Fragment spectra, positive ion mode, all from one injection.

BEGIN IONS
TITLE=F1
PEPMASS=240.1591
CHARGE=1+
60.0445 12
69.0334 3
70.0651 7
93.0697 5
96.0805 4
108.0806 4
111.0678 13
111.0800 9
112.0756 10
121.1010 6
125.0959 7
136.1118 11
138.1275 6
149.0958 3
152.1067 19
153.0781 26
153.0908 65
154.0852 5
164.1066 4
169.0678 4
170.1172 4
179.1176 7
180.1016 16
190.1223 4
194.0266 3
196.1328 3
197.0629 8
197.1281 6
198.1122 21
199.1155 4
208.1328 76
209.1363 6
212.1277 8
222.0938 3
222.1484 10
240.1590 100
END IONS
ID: Composition C13H22NO3+; not identified further. Estimated probability 0.98. Retention 135 s.
Assigned peaks: 60.0445 C2H6NO+; 69.0334 C4H5O+; 70.0651 C4H8N+; 93.0697 C7H9+; 96.0805 C6H10N+; 108.0806 C7H10N+; 111.0800 C7H11O+; 112.0756 C6H10NO+; 121.1010 C9H13+; 125.0959 C8H13O+; 136.1118 C9H14N+; 138.1275 C9H16N+; 149.0958 C10H13O+; 152.1067 C9H14NO+; 153.0781 C8H11NO2+•; 153.0908 C9H13O2+; 154.0852 C8H12NO2+; 164.1066 C10H14NO+; 170.1172 C9H16NO2+; 180.1016 C10H14NO2+; 190.1223 C12H16NO+; 196.1328 C11H18NO2+; 198.1122 C10H16NO3+; 208.1328 C12H18NO2+; 212.1277 C11H18NO3+; 222.1484 C13H20NO2+; 240.1590 C13H22NO3+ (precursor)

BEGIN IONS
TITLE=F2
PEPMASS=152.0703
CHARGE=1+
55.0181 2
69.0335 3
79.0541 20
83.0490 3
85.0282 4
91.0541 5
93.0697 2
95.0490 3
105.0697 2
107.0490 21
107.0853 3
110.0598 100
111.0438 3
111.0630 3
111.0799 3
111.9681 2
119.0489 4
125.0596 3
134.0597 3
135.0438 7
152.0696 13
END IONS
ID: Composition C8H10NO2+; not identified further. Estimated probability 1.00. Retention 130 s.
Assigned peaks: 79.0541 C6H7+; 91.0541 C7H7+; 107.0490 C7H7O+; 110.0598 C6H8NO+; 135.0438 C8H7O2+; 152.0696 C8H10NO2+ (precursor)

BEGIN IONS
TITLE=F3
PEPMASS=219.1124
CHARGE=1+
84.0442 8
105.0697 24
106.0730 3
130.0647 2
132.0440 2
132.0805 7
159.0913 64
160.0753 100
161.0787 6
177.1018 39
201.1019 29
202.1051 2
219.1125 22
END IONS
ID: Likely formula C12H14N2O2 ([M+H]+, ion C12H15N2O2+). Class: Indoles and derivatives. Estimated probability 0.99. Retention 126 s.
Assigned peaks: 84.0442 C4H6NO+; 105.0697 C8H9+; 132.0805 C9H10N+; 159.0913 C10H11N2+; 160.0753 C10H10NO+; 177.1018 C10H13N2O+; 201.1019 C12H13N2O+; 219.1125 C12H15N2O2+ (precursor)
Chance of each structure for C12H14N2O2 [M+H]+: N-Acetylserotonin, CC(=O)NCCc1c[nH]c2ccc(O)cc12, p=11%; 3a-acetoxyl-1,2,3,3a,8,8a-hexahydropyrrolo-[2,3-b]indol, CC(=O)OC12CCNC1Nc1ccccc12, p=3%; not listed, p=86%

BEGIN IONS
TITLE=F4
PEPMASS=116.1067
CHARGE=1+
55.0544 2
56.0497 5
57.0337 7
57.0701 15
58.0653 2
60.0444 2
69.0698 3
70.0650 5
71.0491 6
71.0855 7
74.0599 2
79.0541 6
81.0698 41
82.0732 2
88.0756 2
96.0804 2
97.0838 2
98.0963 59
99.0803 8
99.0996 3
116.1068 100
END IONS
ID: Composition C6H14NO+; not identified further. Estimated probability 1.00. Retention 135 s.
Assigned peaks: 56.0497 C3H6N+; 57.0337 C3H5O+; 57.0701 C4H9+; 69.0698 C5H9+; 70.0650 C4H8N+; 71.0491 C4H7O+; 71.0855 C5H11+; 81.0698 C6H9+; 98.0963 C6H12N+; 99.0803 C6H11O+; 116.1068 C6H14NO+ (precursor)

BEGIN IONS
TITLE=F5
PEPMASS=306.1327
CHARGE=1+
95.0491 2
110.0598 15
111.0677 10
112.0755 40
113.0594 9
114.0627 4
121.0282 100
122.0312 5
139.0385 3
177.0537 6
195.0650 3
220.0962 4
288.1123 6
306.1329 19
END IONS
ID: Composition C16H20NO5+; not identified further. Estimated probability 0.98. Retention 126 s.
Assigned peaks: 110.0598 C6H8NO+; 112.0755 C6H10NO+; 113.0594 C6H9O2+; 121.0282 C7H5O2+; 177.0537 C10H9O3+; 306.1329 C16H20NO5+ (precursor)

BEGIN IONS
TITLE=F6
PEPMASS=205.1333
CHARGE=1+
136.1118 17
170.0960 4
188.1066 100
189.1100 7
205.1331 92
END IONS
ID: Composition C12H17N2O+; not identified further. Estimated probability 0.99. Retention 130 s.
Assigned peaks: 136.1118 C9H14N+; 188.1066 C12H14NO+; 205.1331 C12H17N2O+ (precursor)

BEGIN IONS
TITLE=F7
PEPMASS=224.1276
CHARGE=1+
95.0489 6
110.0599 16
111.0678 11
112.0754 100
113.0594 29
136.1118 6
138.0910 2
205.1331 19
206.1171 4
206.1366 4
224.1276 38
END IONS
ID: Composition C12H18NO3+; not identified further. Estimated probability 1.00. Retention 129 s.
Assigned peaks: 95.0489 C6H7O+; 110.0599 C6H8NO+; 112.0754 C6H10NO+; 113.0594 C6H9O2+; 136.1118 C9H14N+; 206.1171 C12H16NO2+; 224.1276 C12H18NO3+ (precursor)

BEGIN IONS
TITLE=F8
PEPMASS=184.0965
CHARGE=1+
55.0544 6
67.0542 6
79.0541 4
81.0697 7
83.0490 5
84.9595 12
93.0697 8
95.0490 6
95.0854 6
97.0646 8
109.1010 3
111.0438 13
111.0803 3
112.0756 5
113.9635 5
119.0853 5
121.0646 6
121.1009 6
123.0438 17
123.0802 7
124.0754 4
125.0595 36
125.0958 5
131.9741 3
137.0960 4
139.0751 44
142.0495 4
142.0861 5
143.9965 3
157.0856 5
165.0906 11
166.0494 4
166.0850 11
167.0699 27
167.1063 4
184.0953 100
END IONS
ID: Likely formula C9H13NO3 ([M+H]+, ion C9H14NO3+). Estimated probability 0.91. Retention 130 s.
Assigned peaks: 55.0544 C4H7+; 67.0542 C5H7+; 79.0541 C6H7+; 81.0697 C6H9+; 83.0490 C5H7O+; 93.0697 C7H9+; 95.0490 C6H7O+; 95.0854 C7H11+; 97.0646 C6H9O+; 109.1010 C8H13+; 111.0438 C6H7O2+; 111.0803 C7H11O+; 112.0756 C6H10NO+; 121.0646 C8H9O+; 123.0438 C7H7O2+; 123.0802 C8H11O+; 124.0754 C7H10NO+; 125.0595 C7H9O2+; 125.0958 C8H13O+; 139.0751 C8H11O2+; 142.0495 C6H8NO3+; 142.0861 C7H12NO2+; 157.0856 C8H13O3+; 166.0850 C9H12NO2+; 167.0699 C9H11O3+; 184.0953 C9H14NO3+ (precursor)
Chance of each structure for C9H13NO3 [M+H]+: 3-Aipta, CC(=O)C1=C(O)C(C(C)C)NC1=O, p=19%; not listed, p=81%

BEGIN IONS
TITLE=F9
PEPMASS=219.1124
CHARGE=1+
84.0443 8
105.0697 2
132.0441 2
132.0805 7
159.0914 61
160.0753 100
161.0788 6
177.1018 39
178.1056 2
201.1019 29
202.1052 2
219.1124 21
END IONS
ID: Likely formula C12H14N2O2 ([M+H]+, ion C12H15N2O2+). Class: Indoles and derivatives. Estimated probability 1.00. Retention 136 s.
Assigned peaks: 84.0443 C4H6NO+; 132.0805 C9H10N+; 159.0914 C10H11N2+; 160.0753 C10H10NO+; 177.1018 C10H13N2O+; 201.1019 C12H13N2O+; 219.1124 C12H15N2O2+ (precursor)
Chance of each structure for C12H14N2O2 [M+H]+: N-Acetylserotonin, CC(=O)NCCc1c[nH]c2ccc(O)cc12, p=11%; 3a-acetoxyl-1,2,3,3a,8,8a-hexahydropyrrolo-[2,3-b]indol, CC(=O)OC12CCNC1Nc1ccccc12, p=3%; not listed, p=86%

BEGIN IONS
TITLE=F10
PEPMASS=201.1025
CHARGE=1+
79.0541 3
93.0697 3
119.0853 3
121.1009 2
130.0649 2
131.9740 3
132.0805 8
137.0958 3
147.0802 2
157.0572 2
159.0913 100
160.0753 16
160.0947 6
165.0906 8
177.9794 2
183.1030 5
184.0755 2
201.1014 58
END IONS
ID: Composition C12H13N2O+; not identified further. Estimated probability 0.99. Retention 134 s.
Assigned peaks: 132.0805 C9H10N+; 159.0913 C10H11N2+; 160.0753 C10H10NO+; 201.1014 C12H13N2O+ (precursor)

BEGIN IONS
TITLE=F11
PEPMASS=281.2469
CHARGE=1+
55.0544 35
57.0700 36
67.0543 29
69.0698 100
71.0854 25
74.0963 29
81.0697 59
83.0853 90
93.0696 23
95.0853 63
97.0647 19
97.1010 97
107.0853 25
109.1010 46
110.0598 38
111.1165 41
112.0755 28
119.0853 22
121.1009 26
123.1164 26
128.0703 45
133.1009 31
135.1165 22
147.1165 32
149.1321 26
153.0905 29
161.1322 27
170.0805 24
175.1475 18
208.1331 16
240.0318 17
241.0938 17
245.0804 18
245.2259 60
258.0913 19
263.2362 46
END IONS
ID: Composition C18H33O2+; not identified further. Estimated probability 1.00. Retention 130 s.
Assigned peaks: 55.0544 C4H7+; 57.0700 C4H9+; 67.0543 C5H7+; 69.0698 C5H9+; 71.0854 C5H11+; 81.0697 C6H9+; 83.0853 C6H11+; 93.0696 C7H9+; 95.0853 C7H11+; 97.0647 C6H9O+; 97.1010 C7H13+; 107.0853 C8H11+; 109.1010 C8H13+; 111.1165 C8H15+; 119.0853 C9H11+; 121.1009 C9H13+; 123.1164 C9H15+; 133.1009 C10H13+; 135.1165 C10H15+; 147.1165 C11H15+; 149.1321 C11H17+; 153.0905 C9H13O2+; 245.2259 C18H29+; 263.2362 C18H31O+

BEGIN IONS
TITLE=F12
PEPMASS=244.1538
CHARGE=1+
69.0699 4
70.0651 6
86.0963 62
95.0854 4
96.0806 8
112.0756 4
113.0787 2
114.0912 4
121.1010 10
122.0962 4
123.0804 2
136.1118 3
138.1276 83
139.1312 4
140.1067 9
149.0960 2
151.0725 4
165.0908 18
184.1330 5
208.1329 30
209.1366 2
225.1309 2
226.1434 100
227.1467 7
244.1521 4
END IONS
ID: Composition C12H22NO4+; not identified further. Estimated probability 1.00. Retention 136 s.
Assigned peaks: 70.0651 C4H8N+; 86.0963 C5H12N+; 95.0854 C7H11+; 96.0806 C6H10N+; 114.0912 C6H12NO+; 121.1010 C9H13+; 138.1276 C9H16N+; 140.1067 C8H14NO+; 165.0908 C10H13O2+; 184.1330 C10H18NO2+; 208.1329 C12H18NO2+; 226.1434 C12H20NO3+; 244.1521 C12H22NO4+ (precursor)

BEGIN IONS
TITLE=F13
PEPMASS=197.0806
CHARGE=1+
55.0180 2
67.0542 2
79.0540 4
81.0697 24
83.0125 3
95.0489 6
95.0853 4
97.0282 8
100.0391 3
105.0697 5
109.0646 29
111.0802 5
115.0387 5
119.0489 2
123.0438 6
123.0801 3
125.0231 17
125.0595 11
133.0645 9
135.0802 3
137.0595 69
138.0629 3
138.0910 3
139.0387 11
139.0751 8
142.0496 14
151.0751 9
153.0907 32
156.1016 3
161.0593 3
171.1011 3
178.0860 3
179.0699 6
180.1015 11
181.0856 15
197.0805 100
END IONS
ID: Likely formula C10H12O4 ([M+H]+, ion C10H13O4+). Estimated probability 0.92. Retention 133 s.
Assigned peaks: 79.0540 C6H7+; 81.0697 C6H9+; 95.0489 C6H7O+; 95.0853 C7H11+; 97.0282 C5H5O2+; 105.0697 C8H9+; 109.0646 C7H9O+; 111.0802 C7H11O+; 115.0387 C5H7O3+; 123.0438 C7H7O2+; 123.0801 C8H11O+; 125.0231 C6H5O3+; 125.0595 C7H9O2+; 133.0645 C9H9O+; 135.0802 C9H11O+; 137.0595 C8H9O2+; 139.0387 C7H7O3+; 139.0751 C8H11O2+; 151.0751 C9H11O2+; 153.0907 C9H13O2+; 161.0593 C10H9O2+; 179.0699 C10H11O3+; 197.0805 C10H13O4+ (precursor)

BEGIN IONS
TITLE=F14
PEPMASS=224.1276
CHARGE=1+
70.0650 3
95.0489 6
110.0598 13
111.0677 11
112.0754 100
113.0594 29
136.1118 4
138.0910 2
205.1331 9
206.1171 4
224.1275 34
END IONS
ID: Composition C12H18NO3+; not identified further. Estimated probability 1.00. Retention 140 s.
Assigned peaks: 95.0489 C6H7O+; 110.0598 C6H8NO+; 112.0754 C6H10NO+; 113.0594 C6H9O2+; 206.1171 C12H16NO2+; 224.1275 C12H18NO3+ (precursor)

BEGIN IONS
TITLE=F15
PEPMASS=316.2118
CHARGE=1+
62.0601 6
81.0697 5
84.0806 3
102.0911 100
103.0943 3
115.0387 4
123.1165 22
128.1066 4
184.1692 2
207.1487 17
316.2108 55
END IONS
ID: Likely formula C16H29NO5 ([M+H]+, ion C16H30NO5+). Class: Fatty Acyls. Estimated probability 0.90. Retention 128 s.
Assigned peaks: 62.0601 C2H8NO+; 81.0697 C6H9+; 102.0911 C5H12NO+; 115.0387 C5H7O3+; 123.1165 C9H15+; 316.2108 C16H30NO5+ (precursor)
Chance of each structure for C16H29NO5 [M+H]+: COC(=O)CCC(=O)OCCN1C(C)(C)CC(O)CC1(C)C, p=11%; CC1(C)CC(OC(=O)CCCC(=O)O)CC(C)(C)N1CCO (in silico), p=3%; COC(=O)CCC(=O)OC1CC(C)(C)N(CCO)C(C)(C)C1 (in silico), p=3%; not listed, p=83%

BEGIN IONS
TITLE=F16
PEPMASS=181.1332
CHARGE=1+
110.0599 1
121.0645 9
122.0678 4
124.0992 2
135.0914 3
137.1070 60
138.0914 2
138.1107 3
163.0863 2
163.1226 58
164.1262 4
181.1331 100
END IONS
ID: Likely formula C10H16N2O ([M+H]+, ion C10H17N2O+). Estimated probability 0.79. Retention 126 s.
Assigned peaks: 121.0645 C8H9O+; 135.0914 C8H11N2+; 137.1070 C8H13N2+; 163.1226 C10H15N2+; 181.1331 C10H17N2O+ (precursor)

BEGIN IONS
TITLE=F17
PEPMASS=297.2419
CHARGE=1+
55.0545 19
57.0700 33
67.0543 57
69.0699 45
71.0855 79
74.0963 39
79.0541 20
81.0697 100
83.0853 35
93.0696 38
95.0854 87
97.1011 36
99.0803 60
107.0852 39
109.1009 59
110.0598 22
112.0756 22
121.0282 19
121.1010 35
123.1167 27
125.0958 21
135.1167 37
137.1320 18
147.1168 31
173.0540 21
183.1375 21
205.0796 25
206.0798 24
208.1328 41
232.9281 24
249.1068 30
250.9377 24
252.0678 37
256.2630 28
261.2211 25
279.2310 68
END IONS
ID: Composition C18H33O3+; not identified further. Estimated probability 1.00. Retention 125 s.
Assigned peaks: 55.0545 C4H7+; 57.0700 C4H9+; 67.0543 C5H7+; 69.0699 C5H9+; 71.0855 C5H11+; 79.0541 C6H7+; 81.0697 C6H9+; 83.0853 C6H11+; 93.0696 C7H9+; 95.0854 C7H11+; 97.1011 C7H13+; 99.0803 C6H11O+; 107.0852 C8H11+; 109.1009 C8H13+; 121.1010 C9H13+; 123.1167 C9H15+; 125.0958 C8H13O+; 135.1167 C10H15+; 137.1320 C10H17+; 147.1168 C11H15+; 183.1375 C11H19O2+; 261.2211 C18H29O+; 279.2310 C18H31O2+

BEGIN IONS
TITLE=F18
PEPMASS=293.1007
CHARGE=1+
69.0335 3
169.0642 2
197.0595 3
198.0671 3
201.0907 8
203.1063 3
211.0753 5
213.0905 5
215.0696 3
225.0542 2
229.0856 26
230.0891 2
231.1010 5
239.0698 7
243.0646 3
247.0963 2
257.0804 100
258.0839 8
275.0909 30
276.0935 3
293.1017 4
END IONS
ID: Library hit: Altenuene; C15H16O6; [M+H]+; COc1cc(O)c2c(c1)C1=CC(O)C(O)CC1(C)OC2=O. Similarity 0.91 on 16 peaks. Retention 132 s.
Assigned peaks: 69.0335 C4H5O+; 169.0642 C12H9O+; 197.0595 C13H9O2+; 201.0907 C13H13O2+; 203.1063 C13H15O2+; 211.0753 C14H11O2+; 213.0905 C14H13O2+; 215.0696 C13H11O3+; 225.0542 C14H9O3+; 229.0856 C14H13O3+; 231.1010 C14H15O3+; 239.0698 C15H11O3+; 257.0804 C15H13O4+; 275.0909 C15H15O5+; 293.1017 C15H17O6+ (precursor)

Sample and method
Organism or sample type: Alternaria
Acquired on: Q Exactive
Method: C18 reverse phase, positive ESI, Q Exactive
Extract: ethyl acetate
Time: 3 weeks
Material: fungal culture extract
Study: Chemical and Genetic Fungal Diversity
